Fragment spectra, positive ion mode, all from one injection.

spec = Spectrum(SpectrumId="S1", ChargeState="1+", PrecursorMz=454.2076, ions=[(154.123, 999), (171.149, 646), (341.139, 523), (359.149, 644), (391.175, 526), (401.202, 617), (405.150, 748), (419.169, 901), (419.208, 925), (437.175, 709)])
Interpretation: The ion is C22H32NO9+. RT 430 s.
Annotated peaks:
  154.123 C9H16NO+
  341.139 C20H21O5+ (loss of C2H11NO4)
  359.149 C20H23O6+ (loss of C2H9NO3)
  391.175 C21H27O7+ (loss of CH5NO2)

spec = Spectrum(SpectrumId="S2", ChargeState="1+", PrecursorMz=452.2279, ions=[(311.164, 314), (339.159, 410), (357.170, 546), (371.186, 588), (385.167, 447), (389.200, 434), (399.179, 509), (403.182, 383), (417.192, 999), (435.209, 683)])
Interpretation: Ion C23H34NO8+, likely [M+NH4]+ of C23H30O8; structure open. RT 433 s.
Annotated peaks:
  311.164 C20H23O3+ (loss of C3H11NO5)
  339.159 C21H23O4+ (loss of C2H11NO4)
  357.170 C21H25O5+ (loss of C2H9NO3)
  371.186 C22H27O5+ (loss of CH7NO3)
  417.192 C23H29O7+ (loss of H2O + NH3)

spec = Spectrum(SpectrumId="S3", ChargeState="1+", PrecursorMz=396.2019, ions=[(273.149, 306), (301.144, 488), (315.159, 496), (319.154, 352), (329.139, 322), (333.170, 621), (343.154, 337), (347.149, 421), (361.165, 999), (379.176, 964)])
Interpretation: Ion C20H30NO7+, likely [M+NH4]+ of C20H26O7; structure open. RT 431 s.
Annotated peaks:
  273.149 C17H21O3+ (loss of C3H9NO4)
  301.144 C18H21O4+ (loss of C2H9NO3)
  315.159 C19H23O4+ (loss of CH7NO3)
  319.154 C18H23O5+ (loss of C2H7NO2)
  329.139 C19H21O5+ (loss of CH9NO2)
  333.170 C19H25O5+ (loss of CH5NO2)
  343.154 C20H23O5+ (loss of 2 H2O + NH3)
  347.149 C19H23O6+ (loss of CH7NO)
  361.165 C20H25O6+ (loss of H2O + NH3)
  379.176 C20H27O7+ (loss of NH3)

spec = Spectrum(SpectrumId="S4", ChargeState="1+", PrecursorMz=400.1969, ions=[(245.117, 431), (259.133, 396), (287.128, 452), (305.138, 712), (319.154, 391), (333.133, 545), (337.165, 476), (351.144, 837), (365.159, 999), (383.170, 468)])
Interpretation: Ion C19H30NO8+, likely [M+NH4]+ of C19H26O8; structure open. RT 432 s.
Annotated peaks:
  259.133 C16H19O3+ (loss of C3H11NO5)
  287.128 C17H19O4+ (loss of C2H11NO4)
  305.138 C17H21O5+ (loss of C2H9NO3)
  319.154 C18H23O5+ (loss of CH7NO3)
  333.133 C18H21O6+ (loss of CH9NO2)
  337.165 C18H25O6+ (loss of CH5NO2)
  351.144 C18H23O7+ (loss of CH7NO)
  365.159 C19H25O7+ (loss of H2O + NH3)
  383.170 C19H27O8+ (loss of NH3)

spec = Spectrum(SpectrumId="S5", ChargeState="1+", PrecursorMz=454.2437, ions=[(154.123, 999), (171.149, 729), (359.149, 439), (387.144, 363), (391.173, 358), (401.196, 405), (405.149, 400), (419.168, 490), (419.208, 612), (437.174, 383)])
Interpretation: The ion is C23H36NO8+. RT 431 s.
Annotated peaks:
  154.123 C9H16NO+
  359.149 C20H23O6+ (loss of C3H13NO2)
  401.196 C23H29O6+ (loss of 2 H2O + NH3)
  419.208 C23H31O7+ (loss of H2O + NH3)

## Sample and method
Source given for the study: Ocean Environmental Samples
Acquired on: Q Exactive
Study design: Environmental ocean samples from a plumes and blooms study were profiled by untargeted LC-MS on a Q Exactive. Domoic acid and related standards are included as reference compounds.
Method: Q Exactive LC-MS
Project: 220420 PlumesBlooms EnvMetabOrbi
Accession: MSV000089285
